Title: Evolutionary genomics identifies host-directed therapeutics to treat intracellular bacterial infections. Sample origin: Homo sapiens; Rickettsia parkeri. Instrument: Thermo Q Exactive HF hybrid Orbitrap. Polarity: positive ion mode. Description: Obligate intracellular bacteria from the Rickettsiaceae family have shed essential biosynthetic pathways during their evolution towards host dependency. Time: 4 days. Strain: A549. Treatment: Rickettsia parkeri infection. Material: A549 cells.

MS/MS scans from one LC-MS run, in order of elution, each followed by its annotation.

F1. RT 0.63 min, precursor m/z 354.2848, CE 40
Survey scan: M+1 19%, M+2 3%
55.0550(3)
57.0708(5) C4H9+
59.0501(36) C3H7O+
87.0449(13) C4H7O2+
89.0604(3)
101.0966(2)
103.0760(100) C5H11O2+
119.0710(3)
163.1333(2)
175.1330(4)
Result: Ion C17H40NO6+, likely [M+NH4]+ of C17H36O6; structure open. Class: Organooxygen compounds. (p = 0.95).
Structure candidates for C17H36O6 [M+NH4]+, most likely first: CCCCOCCOCCOCOCCOCCOCCCC 38%; not listed 62%

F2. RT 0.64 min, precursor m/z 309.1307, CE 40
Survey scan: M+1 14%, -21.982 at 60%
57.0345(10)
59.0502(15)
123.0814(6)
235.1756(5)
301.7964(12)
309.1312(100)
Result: Unknown.

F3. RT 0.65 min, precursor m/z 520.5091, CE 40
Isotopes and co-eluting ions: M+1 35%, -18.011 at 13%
55.0553(35) C4H7+
67.0552(41) C5H7+
69.0706(41) C5H9+
81.0709(40) C6H9+
102.1288(36) C6H16N+
264.2697(72) C18H34N+
280.2648(46) C18H34NO+
301.7765(42)
502.4992(78)
520.5095(100) C34H66NO2+ (precursor)
Result: Fragments are those of a ceramide. Mass fits Cer 18:1;O2/16:0, C34H67NO3, as [M+H-H2O]+.

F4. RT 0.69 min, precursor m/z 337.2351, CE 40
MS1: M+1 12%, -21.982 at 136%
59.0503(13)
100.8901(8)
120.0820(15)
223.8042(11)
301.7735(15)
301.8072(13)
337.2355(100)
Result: No annotation.

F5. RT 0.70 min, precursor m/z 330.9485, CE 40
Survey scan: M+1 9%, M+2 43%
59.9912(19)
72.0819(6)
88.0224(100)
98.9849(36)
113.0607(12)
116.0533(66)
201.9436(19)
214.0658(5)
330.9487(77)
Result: Unknown.

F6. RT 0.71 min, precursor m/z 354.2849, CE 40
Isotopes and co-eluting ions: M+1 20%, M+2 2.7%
55.0552(2)
57.0708(6) C4H9+
59.0501(37) C3H7O+
87.0448(12) C4H7O2+
89.0606(3)
101.0967(3)
103.0760(100) C5H11O2+
119.0709(3)
163.1333(3)
175.1330(3)
Result: Ion C17H40NO6+, likely [M+NH4]+ of C17H36O6; structure open. (p = 0.95).
Structure candidates for C17H36O6 [M+NH4]+, most likely first: CCCCOCCOCCOCOCCOCCOCCCC 38%; not listed 62%

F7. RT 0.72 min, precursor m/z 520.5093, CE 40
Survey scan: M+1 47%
55.0553(46) C4H7+
67.0554(51) C5H7+
69.0709(47) C5H9+
79.0552(37) C6H7+
102.1284(44) C6H16N+
264.2687(96)
280.2658(34) C18H34NO+
301.8047(36)
502.4987(73)
520.5115(100) C34H66NO2+ (precursor)
Result: [M+H-H2O]+ of Cer 18:1;O2/16:0, C34H67NO3 (rule-based lipid annotation). Double-bond positions are not determined.

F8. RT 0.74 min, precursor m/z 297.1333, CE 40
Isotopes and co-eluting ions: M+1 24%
69.0346(3)
79.0555(4) C6H7+
105.0705(11) C8H9+
107.0867(2)
123.0812(6) C8H11O+
133.0652(100) C9H9O+
279.1233(2)
Result: Ion C15H21O6+, likely [M+H]+ of C15H20O6; structure open. (p = 0.90)

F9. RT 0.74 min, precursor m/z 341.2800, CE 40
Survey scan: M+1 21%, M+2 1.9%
55.0552(15) C4H7+
69.0708(10) C5H9+
81.0707(5) C6H9+
83.0864(22) C6H11+
97.1018(7) C7H13+
100.1128(40) C6H14N+
198.1856(95) C12H24NO+
216.1962(100) C12H26NO2+
323.2698(19)
341.2804(34) C19H37N2O3+ (precursor)
Result: The ion is C19H37N2O3+. Class: Fatty Acyls. (p = 1.00)

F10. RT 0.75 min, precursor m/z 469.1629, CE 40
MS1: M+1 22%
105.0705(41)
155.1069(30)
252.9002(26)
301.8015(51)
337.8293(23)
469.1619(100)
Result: Unknown.

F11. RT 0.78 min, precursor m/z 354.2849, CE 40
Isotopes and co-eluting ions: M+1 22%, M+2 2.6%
55.0551(3)
57.0708(6) C4H9+
59.0501(38) C3H7O+
87.0449(12) C4H7O2+
89.0604(3)
101.0967(3)
103.0760(100) C5H11O2+
119.0710(5) C5H11O3+
163.1331(3)
175.1328(4)
Result: Ion C17H40NO6+, likely [M+NH4]+ of C17H36O6; structure open. (p = 0.95).
Structure candidates for C17H36O6 [M+NH4]+, most likely first: CCCCOCCOCCOCOCCOCCOCCCC 38%; not listed 62%

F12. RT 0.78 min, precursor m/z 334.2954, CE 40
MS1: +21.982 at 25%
60.0454(100) C2H6NO+
67.0554(17) C5H7+
69.0709(17) C5H9+
81.0711(23) C6H9+
83.0865(16) C6H11+
95.0864(23) C7H11+
152.1204(10)
301.7943(27)
316.2851(45)
334.2957(58) C18H40NO4+ (precursor)
Result: Ion C18H40NO4+, likely [M+H]+ of C18H39NO4; structure open. (p = 0.96)

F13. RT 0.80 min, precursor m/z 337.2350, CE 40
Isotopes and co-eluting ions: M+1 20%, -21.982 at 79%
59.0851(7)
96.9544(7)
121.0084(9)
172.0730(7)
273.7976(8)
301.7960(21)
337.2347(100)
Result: Not annotated.

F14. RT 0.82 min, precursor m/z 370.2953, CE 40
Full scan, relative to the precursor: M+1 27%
57.0707(7) C4H9+
60.0819(14) C3H10N+
81.0708(9) C6H9+
85.0293(100) C4H5O2+
274.1862(7)
301.7898(12)
311.2226(12)
352.3205(10)
370.2918(67)
Result: CAR 14:1, C21H39NO4, [M+H]+; acylcarnitine by its class-specific fragments. The chain is known only by its carbons and double bonds.

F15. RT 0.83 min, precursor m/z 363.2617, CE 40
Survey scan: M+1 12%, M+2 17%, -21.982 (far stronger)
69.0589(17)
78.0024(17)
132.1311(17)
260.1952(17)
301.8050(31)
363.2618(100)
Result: Unassigned.

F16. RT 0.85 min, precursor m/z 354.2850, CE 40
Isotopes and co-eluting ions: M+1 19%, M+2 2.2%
55.0553(3)
57.0708(6) C4H9+
59.0501(36) C3H7O+
87.0450(10) C4H7O2+
89.0605(2)
101.0968(3)
103.0761(100) C5H11O2+
119.0709(3)
163.1336(3)
175.1334(4)
Result: Ion C17H40NO6+, likely [M+NH4]+ of C17H36O6; structure open. Class: Organooxygen compounds. (p = 0.95).
Structure candidates for C17H36O6 [M+NH4]+, most likely first: CCCCOCCOCCOCOCCOCCOCCCC 38%; not listed 62%

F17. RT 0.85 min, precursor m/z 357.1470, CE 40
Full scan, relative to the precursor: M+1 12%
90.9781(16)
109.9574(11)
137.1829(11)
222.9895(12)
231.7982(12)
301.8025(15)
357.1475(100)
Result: Unknown.

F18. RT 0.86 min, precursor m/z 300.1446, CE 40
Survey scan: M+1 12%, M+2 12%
89.0607(3) C4H9O2+
93.0581(9) C6H7N+•
106.0658(41) C7H8N+
198.9310(2)
282.1351(3) C14H20NO5+ (H2O lost)
300.1451(100) C14H22NO6+ (precursor)
Result: Formula only (level 4): C14H21NO6, [M+H]+.

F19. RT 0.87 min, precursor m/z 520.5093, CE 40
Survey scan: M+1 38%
55.0552(39) C4H7+
67.0552(30) C5H7+
69.0708(40) C5H9+
81.0708(32) C6H9+
93.0709(32) C7H9+
264.2695(100) C18H34N+
280.2643(64) C18H34NO+
301.7869(40)
502.4984(91)
520.5099(100) C34H66NO2+ (precursor)
Result: [M+H-H2O]+ of Cer 18:1;O2/16:0, C34H67NO3 (rule-based lipid annotation).

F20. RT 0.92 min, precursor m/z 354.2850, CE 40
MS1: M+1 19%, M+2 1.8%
55.0551(3)
57.0708(6) C4H9+
59.0501(36) C3H7O+
87.0449(14) C4H7O2+
89.0606(3)
101.0967(2)
103.0761(100) C5H11O2+
119.0710(4)
163.1333(3)
175.1336(4)
Result: Ion C17H40NO6+, likely [M+NH4]+ of C17H36O6; structure open. Class: Organooxygen compounds. (p = 0.95).
Structure candidates for C17H36O6 [M+NH4]+, most likely first: CCCCOCCOCCOCOCCOCCOCCCC 38%; not listed 62%

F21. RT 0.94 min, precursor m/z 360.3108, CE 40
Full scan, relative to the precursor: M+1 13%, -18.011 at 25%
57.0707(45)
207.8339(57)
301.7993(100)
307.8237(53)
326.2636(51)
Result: Unknown.

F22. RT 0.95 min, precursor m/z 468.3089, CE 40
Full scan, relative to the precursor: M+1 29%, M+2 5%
60.0818(12) C3H10N+
86.0248(5) C3H4NO2+
86.0972(41) C5H12N+
89.0607(5) C4H9O2+
104.1077(34) C5H14NO+
125.0003(23) C2H6O4P+
184.0739(100) C5H15NO4P+
283.1745(8)
301.7917(12)
468.3115(13) C22H47NO7P+ (precursor)
Result: Lipid: LPC 14:0 (C22H46NO7P, [M+H]+). The spectrum gives chain length, not branching or attachment site.

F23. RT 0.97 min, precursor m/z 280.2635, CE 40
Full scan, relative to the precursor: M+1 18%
55.0552(18) C4H7+
56.0504(14) C3H6N+
67.0553(13) C5H7+
69.0707(11) C5H9+
79.0550(9) C6H7+
81.0708(13) C6H9+
82.0661(7) C5H8N+
83.0863(7) C6H11+
95.0861(9) C7H11+
280.2638(100) C18H34NO+ (precursor)
Result: The ion is C18H34NO+. (p = 0.98)

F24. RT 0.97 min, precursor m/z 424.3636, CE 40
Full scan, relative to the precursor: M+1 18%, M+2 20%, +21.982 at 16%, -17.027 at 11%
88.1131(100)
89.0605(50)
165.0490(20)
239.1497(57) C10H23O6+
301.7953(41)
Result: The ion is C22H50NO6+. Class: Organooxygen compounds. (p = 0.94)

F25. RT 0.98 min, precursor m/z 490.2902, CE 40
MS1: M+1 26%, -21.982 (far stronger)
86.0972(30) C5H12N+
104.1076(100) C5H14NO+
146.9826(16) C2H5NaO4P+
285.2419(11)
301.7799(12)
431.2166(46)
453.5055(11)
490.2914(36) C22H46NNaO7P+ (precursor)
Result: Lipid LPC 14:0 (C22H46NO7P, [M+Na]+), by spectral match. Branching and the place of the chain on the backbone are not determined.

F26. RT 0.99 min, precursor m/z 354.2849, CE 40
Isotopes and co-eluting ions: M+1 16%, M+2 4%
55.0551(4)
57.0708(6) C4H9+
59.0501(38) C3H7O+
87.0449(13) C4H7O2+
89.0607(3)
101.0968(3)
103.0760(100) C5H11O2+
119.0707(3)
163.1330(3)
175.1333(4)
Result: Ion C17H40NO6+, likely [M+NH4]+ of C17H36O6; structure open. Class: Organooxygen compounds. (p = 0.95).
Structure candidates for C17H36O6 [M+NH4]+, most likely first: CCCCOCCOCCOCOCCOCCOCCCC 38%; not listed 62%

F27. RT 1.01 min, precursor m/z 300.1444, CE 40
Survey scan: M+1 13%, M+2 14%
58.0659(4) C3H8N+
93.0580(8) C6H7N+•
104.0712(2) C4H10NO2+
106.0658(46) C7H8N+
109.1221(2)
282.1357(5) C14H20NO5+ (H2O lost)
282.2700(4)
283.1787(2)
300.1449(100) C14H22NO6+ (precursor)
Result: Best formula C14H21NO6 as [M+H]+; not identified further.

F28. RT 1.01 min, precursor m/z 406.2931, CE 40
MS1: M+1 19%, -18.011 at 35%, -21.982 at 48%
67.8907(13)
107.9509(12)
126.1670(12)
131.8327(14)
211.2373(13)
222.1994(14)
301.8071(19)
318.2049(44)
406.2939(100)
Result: No annotation.

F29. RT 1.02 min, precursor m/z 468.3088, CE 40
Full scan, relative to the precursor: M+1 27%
60.0817(16) C3H10N+
86.0973(43) C5H12N+
89.0607(23) C4H9O2+
104.1076(90) C5H14NO+
125.0009(23) C2H6O4P+
133.0871(11) C6H13O3+
184.0736(100) C5H15NO4P+
301.8048(16)
450.3010(10) C22H45NO6P+ (H2O lost)
468.3104(30) C22H47NO7P+ (precursor)
Result: Level 3: LPC 14:0 | C22H46NO7P | [M+H]+.

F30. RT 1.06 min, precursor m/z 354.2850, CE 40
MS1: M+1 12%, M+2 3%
55.0552(3)
57.0708(5) C4H9+
59.0501(38) C3H7O+
87.0448(13) C4H7O2+
89.0605(3)
101.0969(2)
103.0760(100) C5H11O2+
119.0709(3)
163.1333(3)
175.1341(3)
Result: Ion C17H40NO6+, likely [M+NH4]+ of C17H36O6; structure open. Class: Organooxygen compounds. (p = 0.95).
Structure candidates for C17H36O6 [M+NH4]+, most likely first: CCCCOCCOCCOCOCCOCCOCCCC 38%; not listed 62%
